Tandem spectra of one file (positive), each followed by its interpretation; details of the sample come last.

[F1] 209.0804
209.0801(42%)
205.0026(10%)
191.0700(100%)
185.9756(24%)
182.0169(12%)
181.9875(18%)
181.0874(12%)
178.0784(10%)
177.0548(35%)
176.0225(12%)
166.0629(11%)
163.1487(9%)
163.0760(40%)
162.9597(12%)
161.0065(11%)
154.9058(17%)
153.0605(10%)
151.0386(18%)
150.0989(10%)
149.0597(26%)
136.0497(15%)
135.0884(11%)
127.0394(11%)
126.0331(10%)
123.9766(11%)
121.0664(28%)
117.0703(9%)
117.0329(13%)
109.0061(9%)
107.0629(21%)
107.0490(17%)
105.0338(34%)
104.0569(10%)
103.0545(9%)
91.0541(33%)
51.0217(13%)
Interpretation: The ion is C11H13O4+. (p = 1.00). Retention time: 13.8 min.
Peaks:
209.0801: C11H13O4+ precursor
191.0700: C11H11O3+ (H2O lost)
177.0548: C10H9O3+ (CH4O lost)
166.0629: C9H10O3+•
163.0760: C10H11O2+ (CH2O2 lost)
151.0386: C8H7O3+ (C3H6O lost)
149.0597: C9H9O2+ (C2H4O2 lost)
127.0394: C6H7O3+ (C5H6O lost)
117.0703: C9H9+ (C2H4O4 lost)
117.0329: C8H5O+ (C3H8O3 lost)
107.0490: C7H7O+
105.0338: C7H5O+
103.0545: C8H7+
91.0541: C7H7+

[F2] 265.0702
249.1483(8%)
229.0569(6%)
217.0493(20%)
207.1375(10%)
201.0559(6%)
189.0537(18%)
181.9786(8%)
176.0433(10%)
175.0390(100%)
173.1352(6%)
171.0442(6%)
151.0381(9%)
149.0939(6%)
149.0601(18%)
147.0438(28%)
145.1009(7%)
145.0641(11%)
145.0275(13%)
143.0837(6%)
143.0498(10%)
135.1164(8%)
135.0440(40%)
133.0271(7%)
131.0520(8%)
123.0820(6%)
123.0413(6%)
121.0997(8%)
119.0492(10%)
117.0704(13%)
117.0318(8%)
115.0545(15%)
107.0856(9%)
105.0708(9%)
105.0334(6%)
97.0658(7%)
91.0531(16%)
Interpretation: C13H13O6+; most likely C13H12O6 as [M+H]+. No structure assigned. (p = 0.96). Retention time: 13.8 min.
Peaks:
217.0493: C12H9O4+ (CH4O2 lost)
175.0390: C10H7O3+ (C3H6O3 lost)
171.0442: C11H7O2+ (C2H6O4 lost)
151.0381: C8H7O3+
149.0601: C9H9O2+
147.0438: C9H7O2+
145.0641: C10H9O+
145.0275: C9H5O2+
143.0498: C10H7O+
135.0440: C8H7O2+
119.0492: C8H7O+
117.0704: C9H9+
115.0545: C9H7+
105.0708: C8H9+
105.0334: C7H5O+
97.0658: C6H9O+

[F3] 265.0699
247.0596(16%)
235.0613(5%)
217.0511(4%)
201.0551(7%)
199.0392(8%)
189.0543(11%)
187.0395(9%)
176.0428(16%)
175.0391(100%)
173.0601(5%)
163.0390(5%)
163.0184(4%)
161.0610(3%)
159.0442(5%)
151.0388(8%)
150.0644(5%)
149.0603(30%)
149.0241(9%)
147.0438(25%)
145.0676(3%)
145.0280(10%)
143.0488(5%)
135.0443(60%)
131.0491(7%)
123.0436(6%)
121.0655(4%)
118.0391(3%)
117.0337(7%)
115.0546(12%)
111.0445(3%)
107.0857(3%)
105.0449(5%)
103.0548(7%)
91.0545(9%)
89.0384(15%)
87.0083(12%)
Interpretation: The ion is C13H13O6+. (p = 1.00). Retention time: 13.9 min.
Peaks:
247.0596: C13H11O5+ (H2O lost)
201.0551: C12H9O3+ (CH2O2 + H2O lost)
199.0392: C12H7O3+ (CH6O3 lost)
189.0543: C11H9O3+ (C2H4O3 lost)
187.0395: C11H7O3+ (C2H6O3 lost)
175.0391: C10H7O3+ (C3H6O3 lost)
173.0601: C11H9O2+ (C2H4O4 lost)
163.0390: C9H7O3+
159.0442: C10H7O2+
151.0388: C8H7O3+
149.0603: C9H9O2+
149.0241: C8H5O3+
147.0438: C9H7O2+
145.0280: C9H5O2+
143.0488: C10H7O+
135.0443: C8H7O2+
131.0491: C9H7O+
123.0436: C7H7O2+
117.0337: C8H5O+
115.0546: C9H7+
103.0548: C8H7+
91.0545: C7H7+
89.0384: C7H5+
87.0083: C3H3O3+

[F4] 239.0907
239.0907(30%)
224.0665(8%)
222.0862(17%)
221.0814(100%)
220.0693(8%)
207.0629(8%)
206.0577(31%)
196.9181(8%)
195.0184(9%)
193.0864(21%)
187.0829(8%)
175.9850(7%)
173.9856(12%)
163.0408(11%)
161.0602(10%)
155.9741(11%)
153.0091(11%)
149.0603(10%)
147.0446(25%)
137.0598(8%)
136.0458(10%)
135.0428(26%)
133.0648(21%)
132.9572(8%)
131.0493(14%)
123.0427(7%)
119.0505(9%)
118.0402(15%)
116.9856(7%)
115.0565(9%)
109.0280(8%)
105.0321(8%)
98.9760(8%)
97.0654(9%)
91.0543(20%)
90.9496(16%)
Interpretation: The ion is C12H15O5+. (p = 1.00). Retention time: 14.0 min.
Peaks:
239.0907: C12H15O5+ precursor
221.0814: C12H13O4+ (H2O lost)
206.0577: C11H10O4+•
193.0864: C11H13O3+ (CH2O2 lost)
161.0602: C10H9O2+ (C2H6O3 lost)
149.0603: C9H9O2+ (C3H6O3 lost)
147.0446: C9H7O2+ (C3H8O3 lost)
137.0598: C8H9O2+
133.0648: C9H9O+
131.0493: C9H7O+
109.0280: C6H5O2+
97.0654: C6H9O+
91.0543: C7H7+

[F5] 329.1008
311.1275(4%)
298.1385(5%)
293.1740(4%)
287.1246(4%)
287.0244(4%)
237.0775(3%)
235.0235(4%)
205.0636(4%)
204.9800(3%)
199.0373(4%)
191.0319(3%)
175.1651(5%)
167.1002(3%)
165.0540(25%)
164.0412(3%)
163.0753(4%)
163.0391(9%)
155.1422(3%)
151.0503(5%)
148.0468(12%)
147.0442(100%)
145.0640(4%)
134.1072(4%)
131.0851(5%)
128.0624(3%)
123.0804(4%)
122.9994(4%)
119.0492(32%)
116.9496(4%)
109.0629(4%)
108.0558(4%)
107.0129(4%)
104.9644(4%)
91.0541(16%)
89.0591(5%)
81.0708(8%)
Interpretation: The ion is C18H17O6+. (p = 0.96). Retention time: 13.7 min.
Peaks:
235.0235: C11H7O6+ (C7H10 lost)
165.0540: C9H9O3+
163.0753: C10H11O2+
163.0391: C9H7O3+
147.0442: C9H7O2+
131.0851: C10H11+
123.0804: C8H11O+
119.0492: C8H7O+
91.0541: C7H7+
89.0591: C4H9O2+
81.0708: C6H9+

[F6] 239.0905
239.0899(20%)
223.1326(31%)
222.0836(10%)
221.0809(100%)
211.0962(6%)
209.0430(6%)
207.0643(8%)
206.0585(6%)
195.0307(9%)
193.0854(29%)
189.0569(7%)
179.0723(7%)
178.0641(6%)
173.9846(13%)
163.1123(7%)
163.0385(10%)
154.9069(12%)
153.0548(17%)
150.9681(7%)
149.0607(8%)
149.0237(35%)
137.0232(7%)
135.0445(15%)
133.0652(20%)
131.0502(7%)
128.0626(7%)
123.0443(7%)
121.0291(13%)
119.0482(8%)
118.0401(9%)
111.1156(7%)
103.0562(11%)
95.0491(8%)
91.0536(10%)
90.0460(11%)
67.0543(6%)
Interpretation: The ion is C12H15O5+. (p = 1.00). Retention time: 13.7 min.
Peaks:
239.0899: C12H15O5+ precursor
221.0809: C12H13O4+ (H2O lost)
211.0962: C11H15O4+ (CO lost)
207.0643: C11H11O4+ (CH4O lost)
193.0854: C11H13O3+ (CH2O2 lost)
163.0385: C9H7O3+ (C3H8O2 lost)
153.0548: C8H9O3+ (C4H6O2 lost)
149.0607: C9H9O2+ (C3H6O3 lost)
149.0237: C8H5O3+ (C4H10O2 lost)
137.0232: C7H5O3+
135.0445: C8H7O2+
133.0652: C9H9O+
131.0502: C9H7O+
123.0443: C7H7O2+
121.0291: C7H5O2+
119.0482: C8H7O+
95.0491: C6H7O+
91.0536: C7H7+
90.0460: C7H6+•
67.0543: C5H7+

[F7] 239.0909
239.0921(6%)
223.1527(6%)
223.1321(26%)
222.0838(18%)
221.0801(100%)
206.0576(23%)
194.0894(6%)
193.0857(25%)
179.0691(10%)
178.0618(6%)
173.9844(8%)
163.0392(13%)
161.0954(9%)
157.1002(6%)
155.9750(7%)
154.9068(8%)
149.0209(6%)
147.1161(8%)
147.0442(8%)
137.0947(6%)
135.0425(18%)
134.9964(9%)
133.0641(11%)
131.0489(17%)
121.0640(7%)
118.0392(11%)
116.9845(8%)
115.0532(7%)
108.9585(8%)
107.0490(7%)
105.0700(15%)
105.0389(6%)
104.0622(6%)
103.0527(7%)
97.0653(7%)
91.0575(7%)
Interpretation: The ion is C12H15O5+. (p = 0.99). Retention time: 13.9 min.
Peaks:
239.0921: C12H15O5+ precursor
221.0801: C12H13O4+ (H2O lost)
206.0576: C11H10O4+•
193.0857: C11H13O3+ (CH2O2 lost)
163.0392: C9H7O3+ (C3H8O2 lost)
161.0954: C11H13O+ (CH2O4 lost)
147.0442: C9H7O2+ (C3H8O3 lost)
133.0641: C9H9O+
131.0489: C9H7O+
121.0640: C8H9O+
107.0490: C7H7O+
105.0700: C8H9+
97.0653: C6H9O+

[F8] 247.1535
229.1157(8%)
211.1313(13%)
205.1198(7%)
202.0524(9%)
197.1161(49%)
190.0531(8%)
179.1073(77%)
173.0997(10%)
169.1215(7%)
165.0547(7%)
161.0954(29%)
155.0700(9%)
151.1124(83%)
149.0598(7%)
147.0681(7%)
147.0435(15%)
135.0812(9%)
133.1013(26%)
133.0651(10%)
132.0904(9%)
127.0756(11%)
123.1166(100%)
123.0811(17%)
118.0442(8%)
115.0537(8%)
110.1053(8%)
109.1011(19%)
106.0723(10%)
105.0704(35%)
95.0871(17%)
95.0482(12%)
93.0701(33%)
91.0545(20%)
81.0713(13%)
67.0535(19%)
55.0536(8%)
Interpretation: C12H23O5+; most likely C12H22O5 as [M+H]+. No structure assigned. (p = 0.99). Retention time: 13.7 min.
Peaks:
179.1073: C11H15O2+ (CH8O3 lost)
169.1215: C10H17O2+ (C2H6O3 lost)
161.0954: C11H13O+ (CH10O4 lost)
151.1124: C10H15O+ (C2H8O4 lost)
149.0598: C9H9O2+ (C3H14O3 lost)
135.0812: C9H11O+
133.1013: C10H13+
133.0651: C9H9O+
127.0756: C7H11O2+
123.1166: C9H15+
123.0811: C8H11O+
115.0537: C9H7+
109.1011: C8H13+
105.0704: C8H9+
95.0482: C6H7O+
93.0701: C7H9+
91.0545: C7H7+
67.0535: C5H7+
55.0536: C4H7+

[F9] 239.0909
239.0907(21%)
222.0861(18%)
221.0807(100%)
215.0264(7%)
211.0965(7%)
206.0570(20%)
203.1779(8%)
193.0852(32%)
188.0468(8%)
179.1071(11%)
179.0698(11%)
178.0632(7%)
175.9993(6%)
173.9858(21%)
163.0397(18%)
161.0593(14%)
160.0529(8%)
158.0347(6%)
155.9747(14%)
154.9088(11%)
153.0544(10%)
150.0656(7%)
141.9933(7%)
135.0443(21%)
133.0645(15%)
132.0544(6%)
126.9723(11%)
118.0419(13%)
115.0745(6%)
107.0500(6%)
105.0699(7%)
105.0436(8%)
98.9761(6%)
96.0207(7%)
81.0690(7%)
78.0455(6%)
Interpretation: The ion is C12H15O5+. (p = 1.00). Retention time: 13.9 min.
Peaks:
239.0907: C12H15O5+ precursor
221.0807: C12H13O4+ (H2O lost)
211.0965: C11H15O4+ (CO lost)
206.0570: C11H10O4+•
193.0852: C11H13O3+ (CH2O2 lost)
179.0698: C10H11O3+ (C2H4O2 lost)
163.0397: C9H7O3+ (C3H8O2 lost)
161.0593: C10H9O2+ (C2H6O3 lost)
153.0544: C8H9O3+ (C4H6O2 lost)
135.0443: C8H7O2+
133.0645: C9H9O+
118.0419: C8H6O+•
115.0745: C6H11O2+
107.0500: C7H7O+
105.0699: C8H9+
81.0690: C6H9+

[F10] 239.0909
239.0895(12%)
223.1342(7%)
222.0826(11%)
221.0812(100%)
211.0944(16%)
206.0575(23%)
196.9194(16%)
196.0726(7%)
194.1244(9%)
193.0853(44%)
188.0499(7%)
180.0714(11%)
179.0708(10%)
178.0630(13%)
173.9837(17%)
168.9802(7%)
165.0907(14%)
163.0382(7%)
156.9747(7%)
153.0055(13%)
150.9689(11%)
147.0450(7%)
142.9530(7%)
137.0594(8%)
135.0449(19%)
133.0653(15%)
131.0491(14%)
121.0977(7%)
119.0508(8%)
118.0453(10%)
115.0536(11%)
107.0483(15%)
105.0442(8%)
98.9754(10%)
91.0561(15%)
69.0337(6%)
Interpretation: The ion is C12H15O5+. (p = 1.00). Retention time: 13.9 min.
Peaks:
239.0895: C12H15O5+ precursor
221.0812: C12H13O4+ (H2O lost)
206.0575: C11H10O4+•
193.0853: C11H13O3+ (CH2O2 lost)
179.0708: C10H11O3+ (C2H4O2 lost)
178.0630: C10H10O3+•
165.0907: C10H13O2+ (C2H2O3 lost)
163.0382: C9H7O3+ (C3H8O2 lost)
147.0450: C9H7O2+ (C3H8O3 lost)
137.0594: C8H9O2+
135.0449: C8H7O2+
133.0653: C9H9O+
131.0491: C9H7O+
115.0536: C9H7+
107.0483: C7H7O+
69.0337: C4H5O+

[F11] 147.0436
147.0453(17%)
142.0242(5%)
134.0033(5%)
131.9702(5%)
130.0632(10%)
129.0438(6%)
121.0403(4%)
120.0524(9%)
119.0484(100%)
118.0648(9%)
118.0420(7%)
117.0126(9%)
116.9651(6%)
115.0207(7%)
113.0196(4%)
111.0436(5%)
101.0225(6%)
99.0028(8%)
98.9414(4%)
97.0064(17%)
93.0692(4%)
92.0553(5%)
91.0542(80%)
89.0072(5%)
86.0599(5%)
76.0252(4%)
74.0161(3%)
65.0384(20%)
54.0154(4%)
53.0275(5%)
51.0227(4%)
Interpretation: The ion is C9H7O2+. (p = 1.00). Retention time: 13.9 min.
Peaks:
147.0453: C9H7O2+ precursor
119.0484: C8H7O+ (CO lost)
91.0542: C7H7+ (C2O2 lost)
65.0384: C5H5+ (C4H2O2 lost)
51.0227: C4H3+ (C5H4O2 lost)

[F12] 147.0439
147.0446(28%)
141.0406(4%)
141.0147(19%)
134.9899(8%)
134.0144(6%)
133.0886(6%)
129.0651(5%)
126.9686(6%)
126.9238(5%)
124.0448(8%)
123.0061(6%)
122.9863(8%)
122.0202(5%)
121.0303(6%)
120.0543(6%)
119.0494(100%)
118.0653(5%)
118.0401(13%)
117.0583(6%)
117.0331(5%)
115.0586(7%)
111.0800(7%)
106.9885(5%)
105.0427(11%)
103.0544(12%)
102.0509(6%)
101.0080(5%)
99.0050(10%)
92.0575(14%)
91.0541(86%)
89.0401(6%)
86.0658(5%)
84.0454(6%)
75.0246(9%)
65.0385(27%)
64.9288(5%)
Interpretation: The ion is C9H7O2+. (p = 1.00). Retention time: 13.9 min.
Peaks:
147.0446: C9H7O2+ precursor
119.0494: C8H7O+ (CO lost)
117.0331: C8H5O+ (CH2O lost)
103.0544: C8H7+ (CO2 lost)
91.0541: C7H7+ (C2O2 lost)
65.0385: C5H5+ (C4H2O2 lost)

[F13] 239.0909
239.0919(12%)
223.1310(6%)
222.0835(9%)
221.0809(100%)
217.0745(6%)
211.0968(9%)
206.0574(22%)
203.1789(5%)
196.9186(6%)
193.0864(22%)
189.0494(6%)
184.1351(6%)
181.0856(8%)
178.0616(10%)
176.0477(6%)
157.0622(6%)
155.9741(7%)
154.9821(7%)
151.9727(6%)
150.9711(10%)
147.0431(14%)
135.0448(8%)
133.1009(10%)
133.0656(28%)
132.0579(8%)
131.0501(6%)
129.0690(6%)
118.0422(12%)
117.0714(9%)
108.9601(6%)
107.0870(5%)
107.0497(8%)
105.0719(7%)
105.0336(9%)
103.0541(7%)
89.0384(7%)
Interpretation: C12H15O5+; most likely C12H14O5 as [M+H]+. No structure assigned. (p = 0.98). Retention time: 13.9 min.
Peaks:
239.0919: C12H15O5+ precursor
221.0809: C12H13O4+ (H2O lost)
211.0968: C11H15O4+ (CO lost)
206.0574: C11H10O4+•
193.0864: C11H13O3+ (CH2O2 lost)
181.0856: C10H13O3+ (C2H2O2 lost)
178.0616: C10H10O3+•
135.0448: C8H7O2+
133.1009: C10H13+
133.0656: C9H9O+
131.0501: C9H7O+
129.0690: C10H9+
118.0422: C8H6O+•
107.0497: C7H7O+
105.0336: C7H5O+
103.0541: C8H7+
89.0384: C7H5+

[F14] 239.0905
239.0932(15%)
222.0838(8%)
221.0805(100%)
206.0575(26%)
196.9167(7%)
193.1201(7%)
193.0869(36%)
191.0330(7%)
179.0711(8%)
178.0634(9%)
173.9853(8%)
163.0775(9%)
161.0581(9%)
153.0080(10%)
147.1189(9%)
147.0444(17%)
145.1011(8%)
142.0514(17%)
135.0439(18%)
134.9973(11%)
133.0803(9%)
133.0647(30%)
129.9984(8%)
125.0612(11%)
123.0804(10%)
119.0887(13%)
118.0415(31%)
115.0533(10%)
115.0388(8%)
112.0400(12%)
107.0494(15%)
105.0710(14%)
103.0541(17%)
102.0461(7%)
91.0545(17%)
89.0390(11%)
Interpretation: The ion is C12H15O5+. (p = 1.00). Retention time: 13.7 min.
Peaks:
239.0932: C12H15O5+ precursor
221.0805: C12H13O4+ (H2O lost)
206.0575: C11H10O4+•
193.0869: C11H13O3+ (CH2O2 lost)
191.0330: C10H7O4+ (C2H8O lost)
179.0711: C10H11O3+ (C2H4O2 lost)
147.0444: C9H7O2+ (C3H8O3 lost)
135.0439: C8H7O2+
133.0647: C9H9O+
123.0804: C8H11O+
118.0415: C8H6O+•
115.0533: C9H7+
115.0388: C5H7O3+
107.0494: C7H7O+
103.0541: C8H7+
91.0545: C7H7+
89.0390: C7H5+

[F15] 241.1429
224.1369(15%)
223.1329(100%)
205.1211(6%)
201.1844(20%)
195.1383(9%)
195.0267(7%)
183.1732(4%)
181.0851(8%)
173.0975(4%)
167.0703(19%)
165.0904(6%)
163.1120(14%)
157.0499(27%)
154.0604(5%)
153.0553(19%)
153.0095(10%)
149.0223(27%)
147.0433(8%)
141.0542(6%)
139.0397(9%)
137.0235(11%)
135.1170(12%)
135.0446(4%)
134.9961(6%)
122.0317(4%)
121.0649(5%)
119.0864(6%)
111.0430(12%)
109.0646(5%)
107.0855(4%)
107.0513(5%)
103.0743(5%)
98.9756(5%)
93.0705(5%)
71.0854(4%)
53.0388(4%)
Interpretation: C13H21O4+; most likely C13H20O4 as [M+H]+. No structure assigned. (p = 0.94). Retention time: 13.8 min.
Peaks:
223.1329: C13H19O3+ (H2O lost)
195.1383: C12H19O2+ (CH2O2 lost)
181.0851: C10H13O3+ (C3H8O lost)
167.0703: C9H11O3+ (C4H10O lost)
165.0904: C10H13O2+ (C3H8O2 lost)
163.1120: C11H15O+ (C2H6O3 lost)
157.0499: C7H9O4+ (C6H12 lost)
153.0553: C8H9O3+ (C5H12O lost)
141.0542: C7H9O3+
139.0397: C7H7O3+
135.1170: C10H15+
121.0649: C8H9O+
119.0864: C9H11+
109.0646: C7H9O+
107.0855: C8H11+
93.0705: C7H9+
71.0854: C5H11+

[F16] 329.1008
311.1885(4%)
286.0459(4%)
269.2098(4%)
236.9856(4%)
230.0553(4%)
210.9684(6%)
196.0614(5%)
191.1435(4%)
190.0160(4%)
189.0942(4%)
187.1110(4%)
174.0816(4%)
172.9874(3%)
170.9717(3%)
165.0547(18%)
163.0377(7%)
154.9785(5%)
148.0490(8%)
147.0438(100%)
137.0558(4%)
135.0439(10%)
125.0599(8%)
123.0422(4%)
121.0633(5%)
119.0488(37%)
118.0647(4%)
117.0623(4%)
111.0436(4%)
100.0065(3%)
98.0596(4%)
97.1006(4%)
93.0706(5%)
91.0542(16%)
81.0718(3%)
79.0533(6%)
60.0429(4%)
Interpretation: The ion is C18H17O6+. Likely class: Cinnamic acids and derivatives. (p = 0.97). Retention time: 13.8 min.
Peaks:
165.0547: C9H9O3+
147.0438: C9H7O2+
135.0439: C8H7O2+
125.0599: C7H9O2+
119.0488: C8H7O+
93.0706: C7H9+
91.0542: C7H7+
79.0533: C6H7+

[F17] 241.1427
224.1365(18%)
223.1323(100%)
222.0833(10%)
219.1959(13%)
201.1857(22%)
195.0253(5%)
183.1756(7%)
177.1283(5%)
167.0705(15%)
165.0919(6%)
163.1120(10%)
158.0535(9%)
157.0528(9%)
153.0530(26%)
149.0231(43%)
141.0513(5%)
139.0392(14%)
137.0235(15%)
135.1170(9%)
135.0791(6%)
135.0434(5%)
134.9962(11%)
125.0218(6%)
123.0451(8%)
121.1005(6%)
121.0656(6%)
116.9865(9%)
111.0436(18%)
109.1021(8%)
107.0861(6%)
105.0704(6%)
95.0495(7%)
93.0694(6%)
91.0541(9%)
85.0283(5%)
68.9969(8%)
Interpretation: C13H21O4+; most likely C13H20O4 as [M+H]+. No structure assigned. (p = 0.94). Retention time: 13.8 min.
Peaks:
223.1323: C13H19O3+ (H2O lost)
177.1283: C12H17O+ (CH2O2 + H2O lost)
167.0705: C9H11O3+ (C4H10O lost)
165.0919: C10H13O2+ (C3H8O2 lost)
163.1120: C11H15O+ (C2H6O3 lost)
139.0392: C7H7O3+
135.1170: C10H15+
123.0451: C7H7O2+
121.1005: C9H13+
121.0656: C8H9O+
111.0436: C6H7O2+
109.1021: C8H13+
107.0861: C8H11+
105.0704: C8H9+
95.0495: C6H7O+
93.0694: C7H9+
91.0541: C7H7+
85.0283: C4H5O2+
68.9969: C3HO2+

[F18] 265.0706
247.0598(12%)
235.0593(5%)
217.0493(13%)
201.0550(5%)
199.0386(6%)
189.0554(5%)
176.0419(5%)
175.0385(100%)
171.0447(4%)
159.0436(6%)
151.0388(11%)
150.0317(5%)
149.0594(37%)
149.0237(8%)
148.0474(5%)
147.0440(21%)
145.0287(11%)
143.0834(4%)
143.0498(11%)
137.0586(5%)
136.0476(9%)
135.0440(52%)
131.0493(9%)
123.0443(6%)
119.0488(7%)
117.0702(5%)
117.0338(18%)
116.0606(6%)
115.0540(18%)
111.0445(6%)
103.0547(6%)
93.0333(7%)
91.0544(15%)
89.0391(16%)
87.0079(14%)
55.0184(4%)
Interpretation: C13H13O6+; most likely C13H12O6 as [M+H]+. No structure assigned. (p = 0.99). Retention time: 13.9 min.
Peaks:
247.0598: C13H11O5+ (H2O lost)
235.0593: C12H11O5+ (CH2O lost)
217.0493: C12H9O4+ (CH4O2 lost)
201.0550: C12H9O3+ (CH2O2 + H2O lost)
199.0386: C12H7O3+ (CH6O3 lost)
189.0554: C11H9O3+ (C2H4O3 lost)
175.0385: C10H7O3+ (C3H6O3 lost)
171.0447: C11H7O2+ (C2H6O4 lost)
159.0436: C10H7O2+
151.0388: C8H7O3+
149.0594: C9H9O2+
149.0237: C8H5O3+
147.0440: C9H7O2+
145.0287: C9H5O2+
143.0498: C10H7O+
135.0440: C8H7O2+
131.0493: C9H7O+
123.0443: C7H7O2+
119.0488: C8H7O+
117.0702: C9H9+
117.0338: C8H5O+
115.0540: C9H7+
111.0445: C6H7O2+
103.0547: C8H7+
93.0333: C6H5O+
91.0544: C7H7+
89.0391: C7H5+
87.0079: C3H3O3+
55.0184: C3H3O+

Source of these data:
Source: Stereospermum acuminatissimum
Study design: Dereplication of iridoid-type compounds in an extract of Stereospermum acuminatissimum using GNPS molecular networking.
Title: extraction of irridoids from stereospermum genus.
